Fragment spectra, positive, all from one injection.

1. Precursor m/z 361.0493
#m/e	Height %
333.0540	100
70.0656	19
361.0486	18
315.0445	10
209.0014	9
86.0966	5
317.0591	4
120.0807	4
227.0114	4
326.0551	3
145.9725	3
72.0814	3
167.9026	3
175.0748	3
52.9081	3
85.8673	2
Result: Best formula C16H12N2O6S as [M+H]+; not identified further. RT = 3.0 min.
Assigned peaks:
  209.0014 C8H5N2O3S+
  315.0445 C15H11N2O4S+
  333.0540 C15H13N2O5S+
  361.0486 precursor

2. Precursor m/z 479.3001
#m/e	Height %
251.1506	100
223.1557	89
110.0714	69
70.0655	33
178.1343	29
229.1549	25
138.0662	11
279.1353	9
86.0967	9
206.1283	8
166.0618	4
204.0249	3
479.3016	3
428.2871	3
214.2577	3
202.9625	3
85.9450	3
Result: Likely formula C23H38N6O5 ([M+H]+, ion C23H39N6O5+). Class: Polypeptides. Estimated probability 0.97. RT = 3.0 min.
Structure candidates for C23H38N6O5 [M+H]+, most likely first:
  CC(C)CC(NC(=O)C1CCCN1C(=O)C(CC(C)C)NC(=O)C(N)Cc1cnc[nH]1)C(=O)O (in silico) 8%
  CCC(C)C(NC(=O)C1CCCN1C(=O)C(NC(=O)C(N)Cc1cnc[nH]1)C(C)CC)C(=O)O (in silico) 3%
  CCC(C)C(NC(=O)C1CCCN1C(=O)C(CC(C)C)NC(=O)C(N)Cc1cnc[nH]1)C(=O)O (in silico) 3%
  CCC(C)C(NC(=O)C(N)Cc1cnc[nH]1)C(=O)N1CCCC1C(=O)NC(CC(C)C)C(=O)O (in silico) 3%
  other 83%
Assigned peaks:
  70.0655 C4H8N+
  86.0967 C5H12N+
  110.0714 C5H8N3+
  138.0662 C6H8N3O+
  166.0618 C7H8N3O2+
  178.1343 C10H16N3+
  206.1283 C11H16N3O+
  223.1557 C11H19N4O+
  229.1549 C11H21N2O3+
  251.1506 C12H19N4O2+
  479.3016 precursor

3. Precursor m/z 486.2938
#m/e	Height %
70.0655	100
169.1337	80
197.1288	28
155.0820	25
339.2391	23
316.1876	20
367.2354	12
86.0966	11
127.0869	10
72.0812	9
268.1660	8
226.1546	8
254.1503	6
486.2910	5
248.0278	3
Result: Likely formula C22H39N5O7 ([M+H]+, ion C22H40N5O7+). Class: Polypeptides. Estimated probability 0.97. RT = 3.1 min.
Assigned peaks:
  70.0655 C4H8N+
  72.0812 C4H10N+
  86.0966 C5H12N+
  127.0869 C6H11N2O+
  155.0820 C7H11N2O2+
  169.1337 C9H17N2O+
  197.1288 C10H17N2O2+
  226.1546 C11H20N3O2+
  254.1503 C12H20N3O3+
  268.1660 C13H22N3O3+
  316.1876 C14H26N3O5+
  367.2354 C18H31N4O4+
  486.2910 precursor

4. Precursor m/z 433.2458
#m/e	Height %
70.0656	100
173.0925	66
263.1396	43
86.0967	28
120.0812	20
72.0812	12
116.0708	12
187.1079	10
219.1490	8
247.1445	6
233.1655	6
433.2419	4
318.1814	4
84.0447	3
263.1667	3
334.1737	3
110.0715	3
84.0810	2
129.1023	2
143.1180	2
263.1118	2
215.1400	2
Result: Likely formula C22H32N4O5 ([M+H]+, ion C22H33N4O5+). Estimated probability 0.97. RT = 3.7 min.
Assigned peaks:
  70.0656 C4H8N+
  72.0812 C4H10N+
  86.0967 C5H12N+
  116.0708 C5H10NO2+
  120.0812 C8H10N+
  173.0925 C7H13N2O3+
  187.1079 C8H15N2O3+
  219.1490 C13H19N2O+
  233.1655 C14H21N2O+
  247.1445 C14H19N2O2+
  263.1396 C14H19N2O3+
  318.1814 C17H24N3O3+
  433.2419 precursor

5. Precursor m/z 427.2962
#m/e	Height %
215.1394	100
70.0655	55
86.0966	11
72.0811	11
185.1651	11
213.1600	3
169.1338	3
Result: C26H39N2O3+ fits the precursor and fragments; [M+H]+ of C26H38N2O3. Structure not assigned. RT = 3.9 min.
Assigned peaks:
  70.0655 C4H8N+
  72.0811 C4H10N+
  86.0966 C5H12N+
  185.1651 C10H21N2O+
  215.1394 C10H19N2O3+

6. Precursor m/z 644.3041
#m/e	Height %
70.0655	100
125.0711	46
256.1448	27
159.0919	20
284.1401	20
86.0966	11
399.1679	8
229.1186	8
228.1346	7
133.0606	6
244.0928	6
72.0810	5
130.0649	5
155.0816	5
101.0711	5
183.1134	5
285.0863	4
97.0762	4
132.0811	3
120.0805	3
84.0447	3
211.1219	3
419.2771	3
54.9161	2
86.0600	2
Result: Likely formula C30H41N7O9 ([M+H]+, ion C30H42N7O9+). Estimated probability 0.91. RT = 4.4 min.
Structure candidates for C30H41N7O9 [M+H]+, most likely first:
  CC(C)C(NC(=O)C(CCC(N)=O)NC(=O)C(CC(=O)O)NC(=O)C(Cc1c[nH]c2ccccc12)NC(=O)C1CCCN1)C(=O)O (in silico) 19%
  other 81%
Assigned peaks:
  70.0655 C4H8N+
  72.0810 C4H10N+
  86.0966 C5H12N+
  101.0711 C4H9N2O+
  125.0711 C6H9N2O+
  130.0649 C9H8N+
  133.0606 C4H9N2O3+
  155.0816 C7H11N2O2+
  159.0919 C10H11N2+
  183.1134 C9H15N2O2+
  228.1346 C10H18N3O3+
  229.1186 C10H17N2O4+
  244.0928 C9H14N3O5+
  256.1448 C15H18N3O+
  284.1401 C16H18N3O2+

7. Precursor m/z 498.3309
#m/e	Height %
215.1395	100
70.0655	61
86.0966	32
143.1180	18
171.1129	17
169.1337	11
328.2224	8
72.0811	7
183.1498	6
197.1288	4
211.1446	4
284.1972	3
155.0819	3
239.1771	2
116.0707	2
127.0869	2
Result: Likely formula C24H43N5O6 ([M+H]+, ion C24H44N5O6+). Estimated probability 0.97. RT = 4.7 min.
Assigned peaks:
  70.0655 C4H8N+
  72.0811 C4H10N+
  86.0966 C5H12N+
  143.1180 C7H15N2O+
  169.1337 C9H17N2O+
  171.1129 C8H15N2O2+
  183.1498 C10H19N2O+
  215.1395 C10H19N2O3+
  328.2224 C16H30N3O4+

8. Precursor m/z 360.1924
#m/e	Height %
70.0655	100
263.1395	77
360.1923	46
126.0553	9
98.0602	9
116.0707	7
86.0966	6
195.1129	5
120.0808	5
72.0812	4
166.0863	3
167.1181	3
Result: Composition C19H26N3O4+; not identified further. Possibly formed in the source. Estimated probability 1.00. RT = 5.1 min.
Assigned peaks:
  70.0655 C4H8N+
  86.0966 C5H12N+
  98.0602 C5H8NO+
  116.0707 C5H10NO2+
  120.0808 C8H10N+
  126.0553 C6H8NO2+
  195.1129 C10H15N2O2+
  263.1395 C14H19N2O3+
  360.1923 precursor

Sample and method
Source: Gordonibacter urolithinfaciens
Acquired on: Q Exactive
Sample metadata: method: C18 reverse phase, positive mode, Q Exactive; medium: diluted BHI (5x) with added chemical compounds; time: 120 h; extract: methanol-water (1:1); setting: anaerobic culture
Project: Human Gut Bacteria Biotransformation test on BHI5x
